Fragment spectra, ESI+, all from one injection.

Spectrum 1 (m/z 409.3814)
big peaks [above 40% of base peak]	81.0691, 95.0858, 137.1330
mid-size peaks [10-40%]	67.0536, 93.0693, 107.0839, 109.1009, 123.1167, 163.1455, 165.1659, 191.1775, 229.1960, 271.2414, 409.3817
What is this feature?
The ion is C30H49+. Observed at 1642 s.

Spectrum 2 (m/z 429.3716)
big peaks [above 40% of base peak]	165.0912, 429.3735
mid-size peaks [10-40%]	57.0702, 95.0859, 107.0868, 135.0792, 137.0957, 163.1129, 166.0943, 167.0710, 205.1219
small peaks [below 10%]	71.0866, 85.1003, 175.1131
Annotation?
The ion is C29H49O2+. Observed at 1621 s.

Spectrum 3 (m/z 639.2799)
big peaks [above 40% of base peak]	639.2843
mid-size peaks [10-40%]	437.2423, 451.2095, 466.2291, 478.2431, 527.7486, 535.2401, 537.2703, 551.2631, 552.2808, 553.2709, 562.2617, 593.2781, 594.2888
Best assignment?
C31H37F2N8O5+ fits the precursor and fragments; [M+H]+ of C31H36F2N8O5. Structure not assigned. Observed at 1607 s.

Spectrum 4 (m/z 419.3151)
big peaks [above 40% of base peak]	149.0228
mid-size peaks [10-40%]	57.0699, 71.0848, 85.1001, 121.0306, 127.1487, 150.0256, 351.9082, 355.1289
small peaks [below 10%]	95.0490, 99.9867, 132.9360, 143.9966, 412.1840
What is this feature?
The ion is C26H43O4+. Class: Benzene and substituted derivatives. Observed at 1638 s.

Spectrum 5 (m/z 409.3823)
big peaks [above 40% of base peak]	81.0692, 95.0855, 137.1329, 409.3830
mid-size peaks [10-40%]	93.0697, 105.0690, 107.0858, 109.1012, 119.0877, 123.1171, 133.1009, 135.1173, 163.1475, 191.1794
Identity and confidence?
The ion is C30H49+. Observed at 1630 s.

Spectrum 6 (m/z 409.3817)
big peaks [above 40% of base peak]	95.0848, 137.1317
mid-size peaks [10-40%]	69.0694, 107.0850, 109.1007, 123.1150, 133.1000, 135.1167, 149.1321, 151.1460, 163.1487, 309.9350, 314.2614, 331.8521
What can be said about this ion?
The ion is C30H49+. Observed at 1655 s.

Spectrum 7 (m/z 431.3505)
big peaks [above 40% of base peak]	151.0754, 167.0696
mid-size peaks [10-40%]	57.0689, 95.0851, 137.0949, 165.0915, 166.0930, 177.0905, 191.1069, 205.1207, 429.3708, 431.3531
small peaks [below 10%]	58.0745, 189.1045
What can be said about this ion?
The ion is C28H47O3+. Observed at 1610 s.

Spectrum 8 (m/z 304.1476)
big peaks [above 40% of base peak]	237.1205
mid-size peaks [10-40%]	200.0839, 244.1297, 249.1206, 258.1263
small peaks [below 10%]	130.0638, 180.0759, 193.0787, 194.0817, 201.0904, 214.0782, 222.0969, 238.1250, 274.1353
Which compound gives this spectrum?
Unknown. Observed at 1625 s.

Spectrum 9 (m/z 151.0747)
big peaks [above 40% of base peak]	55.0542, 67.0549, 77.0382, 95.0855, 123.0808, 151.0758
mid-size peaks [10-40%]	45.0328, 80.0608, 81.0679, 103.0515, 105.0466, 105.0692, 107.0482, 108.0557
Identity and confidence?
The ion is C9H11O2+. Observed at 1595 s.
Possible structures for C9H10O2 [M+H]+ (probability): 30% 2-Ethyl-4-(2-furanyl)-2-propenal, CCC(C=O)=Cc1ccco1 | 15% 3-methylidene-4,5,6,7-tetrahydro-2-benzofuran-1-one, C=C1OC(=O)C2=C1CCCC2 | 12% 2-(furan-3-ylmethylidene)butanal, CCC(C=O)=Cc1ccoc1 | 4% 2-(2-Furanyl)-3-methyl-2-butenal, CC(C)=C(C=O)c1ccco1 | 39% something else

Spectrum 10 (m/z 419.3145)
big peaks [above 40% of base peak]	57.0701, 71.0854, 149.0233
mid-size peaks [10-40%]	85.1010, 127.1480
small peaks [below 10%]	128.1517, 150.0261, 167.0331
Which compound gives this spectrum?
[M+H]+ of Diisononyl phthalate (C26H42O4); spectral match. O(CCCCCCC(C)C)C(=O)c1ccccc1C(=O)OCCCCCCC(C)C Could also be Maxacalcitol (C=C1C(=CC=C2CCCC3(C)C2CCC3C(C)OCCC(C)(C)O)CC(O)CC1O). Compound class: Benzenoids > Benzene and substituted derivatives. Observed at 1613 s.

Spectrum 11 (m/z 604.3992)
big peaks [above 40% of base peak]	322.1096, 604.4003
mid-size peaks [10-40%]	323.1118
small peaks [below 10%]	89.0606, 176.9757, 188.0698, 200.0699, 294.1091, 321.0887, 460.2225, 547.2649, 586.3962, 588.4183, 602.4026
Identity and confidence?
No annotation. Observed at 1611 s.

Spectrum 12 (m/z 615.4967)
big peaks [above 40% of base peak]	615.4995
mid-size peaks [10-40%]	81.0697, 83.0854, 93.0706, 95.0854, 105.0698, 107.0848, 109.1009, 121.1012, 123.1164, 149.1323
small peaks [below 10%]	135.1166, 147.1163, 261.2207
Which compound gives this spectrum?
Ion formula probably C39H67O5+. Observed at 1594 s.

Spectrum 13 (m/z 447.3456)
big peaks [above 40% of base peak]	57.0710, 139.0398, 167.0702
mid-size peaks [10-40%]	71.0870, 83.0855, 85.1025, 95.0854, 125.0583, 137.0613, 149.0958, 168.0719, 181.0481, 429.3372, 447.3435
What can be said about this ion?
The ion is C28H47O4+. Observed at 1608 s.

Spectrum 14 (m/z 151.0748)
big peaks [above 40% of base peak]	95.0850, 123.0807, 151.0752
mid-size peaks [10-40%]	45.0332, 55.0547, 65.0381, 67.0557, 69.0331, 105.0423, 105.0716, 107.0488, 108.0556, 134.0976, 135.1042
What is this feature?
The ion is C9H11O2+. Observed at 1594 s.
Possible structures for C9H10O2 [M+H]+ (probability): 10% 2-Ethyl-4-(2-furanyl)-2-propenal, CCC(C=O)=Cc1ccco1 | 8% 2-(furan-3-ylmethylidene)butanal, CCC(C=O)=Cc1ccoc1 | 4% O=CCC1C(=O)C2C=CCC21 | 78% something else

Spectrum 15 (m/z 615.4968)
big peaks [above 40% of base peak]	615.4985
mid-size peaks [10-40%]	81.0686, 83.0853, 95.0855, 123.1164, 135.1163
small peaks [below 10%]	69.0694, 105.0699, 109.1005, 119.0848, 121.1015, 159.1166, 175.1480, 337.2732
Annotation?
Likely formula C39H66O5 ([M+H]+, ion C39H67O5+). Class: Glycerolipids. Observed at 1593 s.

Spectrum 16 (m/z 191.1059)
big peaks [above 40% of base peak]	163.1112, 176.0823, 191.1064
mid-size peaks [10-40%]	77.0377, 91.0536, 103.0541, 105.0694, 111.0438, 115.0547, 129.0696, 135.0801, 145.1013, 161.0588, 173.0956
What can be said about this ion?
The ion is C12H15O2+. Observed at 1593 s.

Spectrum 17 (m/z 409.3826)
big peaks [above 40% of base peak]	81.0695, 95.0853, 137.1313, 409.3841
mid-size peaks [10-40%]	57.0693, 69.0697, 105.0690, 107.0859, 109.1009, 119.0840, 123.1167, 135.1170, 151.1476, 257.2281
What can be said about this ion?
The ion is C30H49+. Observed at 1643 s.

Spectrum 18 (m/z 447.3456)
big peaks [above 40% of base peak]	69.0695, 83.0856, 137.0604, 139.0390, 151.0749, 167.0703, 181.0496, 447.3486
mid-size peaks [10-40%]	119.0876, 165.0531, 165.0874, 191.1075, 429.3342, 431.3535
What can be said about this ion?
The ion is C28H47O4+. Observed at 1595 s.

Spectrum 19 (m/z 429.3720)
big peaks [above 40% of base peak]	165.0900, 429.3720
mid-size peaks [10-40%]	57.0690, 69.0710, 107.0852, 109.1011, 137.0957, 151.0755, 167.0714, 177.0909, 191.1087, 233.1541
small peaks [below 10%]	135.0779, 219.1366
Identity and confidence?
The ion is C29H49O2+. Observed at 1614 s.

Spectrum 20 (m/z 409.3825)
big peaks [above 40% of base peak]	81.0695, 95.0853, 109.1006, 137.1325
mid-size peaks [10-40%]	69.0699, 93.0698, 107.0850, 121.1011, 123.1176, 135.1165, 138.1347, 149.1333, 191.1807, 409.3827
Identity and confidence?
The ion is C30H49+. Observed at 1630 s.

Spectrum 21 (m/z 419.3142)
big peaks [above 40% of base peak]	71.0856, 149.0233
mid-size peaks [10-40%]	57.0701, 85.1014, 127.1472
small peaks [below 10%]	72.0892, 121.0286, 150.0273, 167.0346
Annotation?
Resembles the [M+H]+ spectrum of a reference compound (CC(CC(=O)OCC=CCO)C1CCC2C3CCC4CC(O)CCC4(C)C3CCC12C, m/z 433.3312); the precursor differs by -CH2. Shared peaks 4, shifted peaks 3. That gives C26H42O4 ([M+H]+). Reads as one CH2 fewer (demethylated form or lower homolog). The formula is firmer than the structure. Observed at 1614 s.

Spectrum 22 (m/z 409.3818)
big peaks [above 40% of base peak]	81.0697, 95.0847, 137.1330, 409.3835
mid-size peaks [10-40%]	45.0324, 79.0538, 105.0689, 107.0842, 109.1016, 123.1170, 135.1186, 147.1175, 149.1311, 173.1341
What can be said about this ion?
The ion is C30H49+. Observed at 1626 s.

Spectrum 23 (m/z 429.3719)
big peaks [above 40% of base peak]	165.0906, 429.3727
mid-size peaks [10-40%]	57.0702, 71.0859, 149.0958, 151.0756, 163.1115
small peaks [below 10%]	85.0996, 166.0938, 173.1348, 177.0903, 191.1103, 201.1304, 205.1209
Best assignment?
The ion is C29H49O2+. Class: Prenol lipids. Observed at 1620 s.
Possible structures for C29H48O2 [M+H]+ (probability): 26% Cc1c(C)c2c(c(C)c1O)CCC(C)(C=CCC(C)CCCC(C)CCCC(C)C)O2 | 74% something else

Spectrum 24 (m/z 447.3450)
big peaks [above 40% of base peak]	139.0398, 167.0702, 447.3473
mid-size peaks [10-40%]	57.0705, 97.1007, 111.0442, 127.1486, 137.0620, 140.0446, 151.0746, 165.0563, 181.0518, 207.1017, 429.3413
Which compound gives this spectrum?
The ion is C28H47O4+. Observed at 1594 s.

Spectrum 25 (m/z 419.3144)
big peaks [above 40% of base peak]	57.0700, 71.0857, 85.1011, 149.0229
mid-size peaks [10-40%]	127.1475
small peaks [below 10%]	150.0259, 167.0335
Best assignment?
The ion is best explained as C26H43O4+. Observed at 1612 s.

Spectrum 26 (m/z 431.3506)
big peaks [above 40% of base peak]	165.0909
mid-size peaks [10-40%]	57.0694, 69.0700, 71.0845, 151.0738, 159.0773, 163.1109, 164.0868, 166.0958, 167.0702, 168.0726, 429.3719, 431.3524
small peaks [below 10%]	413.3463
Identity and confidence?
The ion is C28H47O3+. Observed at 1633 s.

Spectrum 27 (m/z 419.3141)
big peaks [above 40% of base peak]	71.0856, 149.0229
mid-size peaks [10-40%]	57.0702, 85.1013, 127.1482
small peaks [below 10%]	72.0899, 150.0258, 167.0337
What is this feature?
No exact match. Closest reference: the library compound, CC(CC(=O)OCC=CCO)C1CCC2C3CCC4CC(O)CCC4(C)C3CCC12C ([M+H]+ 433.3312), shifted by -14.0157 (-CH2). 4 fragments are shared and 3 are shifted. Ion C26H43O4+, neutral C26H42O4. Most simply one CH2 fewer (demethylated form or lower homolog), position undetermined. The link is tentative. Observed at 1600 s.

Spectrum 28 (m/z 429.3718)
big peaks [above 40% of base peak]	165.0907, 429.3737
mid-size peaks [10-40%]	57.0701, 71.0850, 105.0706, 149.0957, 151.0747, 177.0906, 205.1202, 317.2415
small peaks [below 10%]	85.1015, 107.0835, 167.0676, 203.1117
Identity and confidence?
The ion is C29H49O2+. Observed at 1613 s.

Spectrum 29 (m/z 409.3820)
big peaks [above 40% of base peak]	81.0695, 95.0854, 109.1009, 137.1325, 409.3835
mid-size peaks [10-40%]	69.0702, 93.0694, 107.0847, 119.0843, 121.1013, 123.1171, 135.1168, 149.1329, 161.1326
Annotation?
The ion is C30H49+. Observed at 1629 s.

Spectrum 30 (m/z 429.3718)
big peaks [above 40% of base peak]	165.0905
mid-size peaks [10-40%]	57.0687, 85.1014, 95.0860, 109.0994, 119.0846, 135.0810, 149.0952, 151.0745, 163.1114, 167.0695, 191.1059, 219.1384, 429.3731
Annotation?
The ion is C29H49O2+. Observed at 1613 s.

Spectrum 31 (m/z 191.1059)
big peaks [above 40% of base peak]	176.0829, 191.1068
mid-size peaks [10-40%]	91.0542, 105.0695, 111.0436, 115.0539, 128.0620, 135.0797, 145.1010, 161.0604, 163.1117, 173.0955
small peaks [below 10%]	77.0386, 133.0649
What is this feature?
The ion is C12H15O2+. Observed at 1594 s.

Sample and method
Source: Nepenthes x ventrata
Instrument: Bruker Daltonics maXis series
Extract: polar (methanol buffer)
Treatment: untreated (no prey)
Time: 72 h
Material: leaf blade
Method: concentrated injection, positive mode
Project: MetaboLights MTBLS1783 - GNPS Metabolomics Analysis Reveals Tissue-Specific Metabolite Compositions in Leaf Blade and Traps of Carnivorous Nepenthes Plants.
Keywords: GNPS Metabolomics MetaboLights
